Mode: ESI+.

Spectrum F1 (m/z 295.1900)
81.0699 (399, C6H9+), 93.0698 (359, C7H9+), 95.0490 (278, C6H7O+), 95.0855 (470, C7H11+), 107.0854 (399, C8H11+), 121.1011 (395, C9H13+), 133.1011 (343, C10H13+), 147.1167 (279, C11H15+), 195.1376 (310, C12H19O2+), 241.1584 (352, C17H21O+ (3 H2O lost)), 259.1690 (963, C17H23O2+ (2 H2O lost)), 277.1796 (999, C17H25O3+ (H2O lost)), 277.2153 (350), 295.1896 (585, C17H27O4+ (precursor))
ID: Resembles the [M+H-H2O]+ spectrum of FA 18:2;O3 (m/z 311.2217); the precursor differs by -CH4. That gives C17H27O4+. The formula is firmer than the structure. Retention time: 5.0 min.

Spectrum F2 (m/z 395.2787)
85.0647 (295, C5H9O+), 95.0854 (298, C7H11+), 107.0854 (405, C8H11+), 109.1011 (334, C8H13+), 125.0960 (999, C8H13O+), 127.1116 (567, C8H15O+), 155.1064 (482, C9H15O2+), 165.1273 (351, C11H17O+), 177.0543 (353, C10H9O3+), 189.1274 (311, C13H17O+), 209.1537 (311, C13H21O2+), 221.1534 (296, C14H21O2+), 359.2583 (387, C23H35O3+ (2 H2O lost)), 377.2705 (436)
ID: The ion is C23H39O5+. Retention time: 5.0 min.

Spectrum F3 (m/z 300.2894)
69.0699 (31, C5H9+), 76.0392 (14, C2H6NO2+), 81.0698 (14, C6H9+), 95.0854 (21, C7H11+), 101.0596 (16, C5H9O2+), 109.1012 (15, C8H13+), 111.0440 (26), 129.0546 (16), 160.1329 (17, C8H18NO2+), 181.0645 (15), 186.2216 (26, C12H28N+), 241.0849 (15), 243.1949 (21), 300.2892 (999, C18H38NO2+ (precursor))
ID: The ion is C18H38NO2+. Retention time: 5.0 min.

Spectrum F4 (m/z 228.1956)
55.0545 (190, C4H7+), 67.0543 (389, C5H7+), 69.0699 (241, C5H9+), 81.0698 (441, C6H9+), 83.0854 (470, C6H11+), 95.0854 (991, C7H11+), 97.1011 (413, C7H13+), 109.1011 (999, C8H13+), 119.0854 (202, C9H11+), 133.1010 (247, C10H13+ (C3H13NO2 lost)), 147.1168 (185, C11H15+ (C2H11NO2 lost)), 175.1479 (787, C13H19+ (2 H2O + NH3 lost)), 193.1586 (396, C13H21O+ (H2O + NH3 lost)), 228.1962 (253, C13H26NO2+ (precursor))
ID: The ion is C13H26NO2+. Retention time: 5.1 min.

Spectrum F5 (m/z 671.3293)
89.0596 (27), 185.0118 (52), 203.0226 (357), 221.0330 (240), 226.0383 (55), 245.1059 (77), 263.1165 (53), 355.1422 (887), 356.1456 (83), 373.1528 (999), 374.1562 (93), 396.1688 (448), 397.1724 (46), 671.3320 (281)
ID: No confident match or formula. Retention time: 5.1 min.

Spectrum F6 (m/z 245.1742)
55.0545 (163, C4H7+), 69.0699 (172, C5H9+), 81.0698 (336, C6H9+), 83.0854 (454, C6H11+), 95.0855 (274, C7H11+), 97.1011 (619, C7H13+), 107.0854 (358, C8H11+), 121.1011 (198, C9H13+), 125.0960 (607, C8H13O+), 163.1479 (816, C12H19+ (CH6O4 lost)), 173.1322 (288, C13H17+ (H8O4 lost)), 181.1585 (455, C12H21O+ (CH2O2 + H2O lost)), 189.1120 (454), 245.1744 (999, C13H25O4+ (precursor))
ID: Putatively Brassylic acid (C13H24O4, [M+H]+): O=C(O)CCCCCCCCCCCC(=O)O Shorthand FA 13:1;O2. Chain isomers are possible. Retention time: 5.1 min.

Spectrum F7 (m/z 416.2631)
55.0545 (292, C4H7+), 72.0808 (678), 83.0855 (356, C6H11+), 97.1011 (705, C7H13+), 99.0439 (322, C5H7O2+), 101.0597 (276, C5H9O2+), 107.0854 (275, C8H11+), 109.1011 (295, C8H13+), 125.0960 (874, C8H13O+), 167.0701 (999, C9H11O3+), 181.0492 (529, C9H9O4+), 189.1120 (714, C9H17O4+), 211.1329 (319, C12H19O3+), 227.1276 (628, C12H19O4+)
ID: Best ion formula, uncertain: C21H38NO7+. Retention time: 5.1 min.

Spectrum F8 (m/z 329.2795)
71.0855 (20), 83.0855 (22), 84.0807 (999, C5H10N+), 85.0840 (22), 95.0855 (26), 129.1020 (36, C6H13N2O+), 130.0862 (119, C6H12NO2+), 147.1126 (82, C6H15N2O2+), 240.2320 (264), 241.2355 (21), 266.2476 (186, C17H32NO+ (CH5NO2 lost)), 329.2795 (392, C18H37N2O3+ (precursor))
ID: [M+H]+ of C18H36N2O3. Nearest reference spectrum Lauroyl Lysine, CCCCCCCCCCCC(=O)NCCCCC(N)C(=O)O; the fit is partial, so an isomer is as likely. Alternative with the same formula: Lys-C12:0. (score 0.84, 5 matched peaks). Retention time: 5.1 min.

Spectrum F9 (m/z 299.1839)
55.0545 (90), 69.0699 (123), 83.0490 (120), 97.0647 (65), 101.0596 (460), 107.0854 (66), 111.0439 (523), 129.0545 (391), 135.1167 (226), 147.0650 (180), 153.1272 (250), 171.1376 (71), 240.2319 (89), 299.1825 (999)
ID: No confident match or formula. Retention time: 5.1 min.

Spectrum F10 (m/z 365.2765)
126.0524 (395, C4H9NNaO2+), 240.2319 (209, C15H30NO+), 241.2354 (19), 262.2139 (334, C15H29NNaO+), 263.2173 (34), 307.2716 (434, C17H36N2NaO+ (C2H2O2 lost)), 308.2749 (56), 321.2868 (10), 365.2769 (999, C19H38N2NaO3+ (precursor))
ID: [M+Na]+ of C19H38N2O3: Lauramidopropyl betaine, CCCCCCCCCCCC(=O)NCCC[N+](C)(C)CC(=O)[O-], or an isomer much like it. Likely class: Carboxylic acids and derivatives. Retention time: 5.1 min.
Candidates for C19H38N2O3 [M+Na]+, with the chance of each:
- Lauramidopropyl betaine, CCCCCCCCCCCC(=O)NCCC[N+](C)(C)CC(=O)[O-] 94%
- none of these 6%

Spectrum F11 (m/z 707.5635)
126.0524 (180, C4H9NNaO2+), 240.2319 (82, C15H30NO+), 262.2139 (185, C15H29NNaO+), 299.3054 (21), 307.2715 (216, C17H36N2NaO+), 308.2749 (21), 365.2769 (999, C19H38N2NaO3+), 366.2802 (118), 707.5631 (23, C38H76N4NaO6+ (precursor))
ID: The ion is C38H76N4NaO6+. Retention time: 5.1 min.

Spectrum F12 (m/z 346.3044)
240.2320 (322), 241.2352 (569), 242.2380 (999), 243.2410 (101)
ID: No confident match or formula. Retention time: 5.1 min.

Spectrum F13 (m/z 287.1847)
55.0545 (75, C4H7+), 67.0543 (201, C5H7+), 81.0699 (413, C6H9+), 99.0440 (127, C5H7O2+), 101.0597 (353, C5H9O2+), 111.0440 (455, C6H7O2+), 113.0596 (999, C6H9O2+), 123.1168 (326, C9H15+), 129.0545 (533, C6H9O3+), 147.0651 (284, C6H11O4+), 188.1281 (82), 240.2319 (97), 241.2354 (674), 242.2386 (84)
ID: The ion is C15H27O5+. Retention time: 5.2 min.

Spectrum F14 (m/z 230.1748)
57.0701 (157, C4H9+), 62.0602 (44), 67.0543 (40, C5H7+), 69.0699 (27, C5H9+), 71.0855 (266, C5H11+), 76.0393 (999, C2H6NO2+), 81.0698 (138, C6H9+), 83.0855 (20, C6H11+), 85.1011 (157, C6H13+), 95.0855 (152, C7H11+), 137.1325 (36, C10H17+ (C2H7NO3 lost)), 155.1429 (222, C10H19O+ (C2H5NO2 lost))
ID: Neutral formula C12H23NO3 ([M+H]+); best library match Gly-C10:0, SMILES C(CCCC)CCCCC(=O)NCC(=O)O. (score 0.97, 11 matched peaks). Retention time: 5.2 min.

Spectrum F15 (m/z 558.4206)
57.0338 (74, C3H5O+), 59.0494 (999, C3H7O+), 99.0804 (28), 115.0753 (48, C6H11O2+), 117.0909 (518, C6H13O2+), 175.1327 (228, C9H19O3+), 233.1745 (82, C12H25O4+), 291.2163 (22), 541.3936 (27)
ID: [M+NH4]+ of C27H56O10: PPG (9), CC(O)COC(C)COC(C)COC(C)COC(C)COC(C)COC(C)COC(C)COC(C)CO. Likely class: Organooxygen compounds. Retention time: 5.2 min.
Candidates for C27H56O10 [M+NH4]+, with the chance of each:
- PPG (9), CC(O)COC(C)COC(C)COC(C)COC(C)COC(C)COC(C)COC(C)COC(C)CO 97%
- none of these 3%

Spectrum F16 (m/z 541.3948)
57.0337 (72, C3H5O+), 59.0494 (999, C3H7O+), 99.0803 (29, C6H11O+), 115.0753 (37, C6H11O2+), 117.0909 (389, C6H13O2+), 125.0960 (30), 175.1327 (123, C9H19O3+), 233.1744 (32, C12H25O4+)
ID: PPG (9), C27H56O10, [M+H]+, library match (level 2). SMILES CC(O)COC(C)COC(C)COC(C)COC(C)COC(C)COC(C)COC(C)COC(C)CO. Retention time: 5.2 min.

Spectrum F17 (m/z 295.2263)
69.0699 (296, C5H9+), 81.0698 (497, C6H9+), 93.0698 (404, C7H9+), 95.0854 (574, C7H11+), 99.0803 (344, C6H11O+), 107.0854 (444, C8H11+), 109.1011 (325, C8H13+), 121.1011 (551, C9H13+), 125.0960 (360, C8H13O+), 135.1167 (344, C10H15+), 177.1636 (480, C13H21+), 209.1170 (999, C12H17O3+ (C6H14 lost)), 277.1801 (319), 277.2160 (737, C18H29O2+ (H2O lost))
ID: Ion C18H31O3+, likely [M+H]+ of C18H30O3; structure open. Retention time: 5.2 min.

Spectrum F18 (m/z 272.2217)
69.0699 (66, C5H9+), 71.0855 (59, C5H11+), 76.0393 (79, C2H6NO2+), 81.0698 (78, C6H9+), 95.0854 (117, C7H11+), 109.1011 (89, C8H13+), 121.1010 (62, C9H13+), 135.1168 (58, C10H15+), 152.1432 (55, C10H18N+), 191.1793 (66, C14H23+ (CH7NO3 lost)), 208.2057 (149, C14H26N+ (CH2O2 + H2O lost)), 240.2319 (62), 254.2111 (999, C15H28NO2+ (H2O lost)), 255.2151 (90)
ID: Ion C15H30NO3+, likely [M+H]+ of C15H29NO3; structure open. Retention time: 5.2 min.
Candidates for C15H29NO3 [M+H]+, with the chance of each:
- 15-amino-15-oxopentadecanoic acid, NC(=O)CCCCCCCCCCCCCC(=O)O (in silico) 16%
- none of these 84%

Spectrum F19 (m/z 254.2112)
57.0701 (124, C4H9+), 67.0543 (125, C5H7+), 69.0699 (201, C5H9+), 81.0698 (158, C6H9+), 83.0855 (147, C6H11+), 95.0854 (249, C7H11+), 97.1011 (98, C7H13+), 109.1011 (214, C8H13+), 121.1010 (151, C9H13+), 135.1167 (149, C10H15+), 152.1432 (116, C10H18N+), 191.1792 (119, C14H23+ (CH5NO2 lost)), 208.2057 (303, C14H26N+ (CH2O2 lost)), 254.2112 (999, C15H28NO2+ (precursor))
ID: The ion is C15H28NO2+. Retention time: 5.2 min.

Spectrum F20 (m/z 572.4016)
57.0338 (29), 59.0494 (818, C3H7O+), 97.1011 (27), 100.0757 (28), 103.0753 (149, C5H11O2+), 117.0909 (156, C6H13O2+), 125.0961 (48, C8H13O+), 131.0702 (999, C6H11O3+), 132.0735 (30), 175.1328 (59, C9H19O3+), 187.0965 (38), 189.1122 (103, C9H17O4+), 227.1277 (29), 247.1541 (29)
ID: Ion C27H58NO11+, likely [M+NH4]+ of C27H54O11; structure open. Retention time: 5.2 min.
Candidates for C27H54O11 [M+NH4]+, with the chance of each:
- CC(O)COC(C)COC(C)COC(C)COC(C)COC(C)COC(C)COC(C)COC(C)C(=O)O (in silico) 10%
- CC(O)COC(C)COC(C)COC(C)C(=O)OC(C)COC(C)COC(C)COC(C)COC(C)CO 8%
- CC(O)COC(C)COC(C)COC(C)COC(C)COC(C)COC(C)COC(C)COCCC(=O)O 7%
- none of these 75%

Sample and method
Source given for the study: built environment
Instrument: Q Exactive
Preparation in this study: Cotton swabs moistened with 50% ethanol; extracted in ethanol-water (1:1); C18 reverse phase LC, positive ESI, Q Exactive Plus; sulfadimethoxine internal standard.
Method: C18 positive ESI Q Exactive Plus
Surface location: door_handle_lab
Setting: research building
Material: metal surface swab
Extract: 50% ethanol
Study: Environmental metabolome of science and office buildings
Keywords: built environment
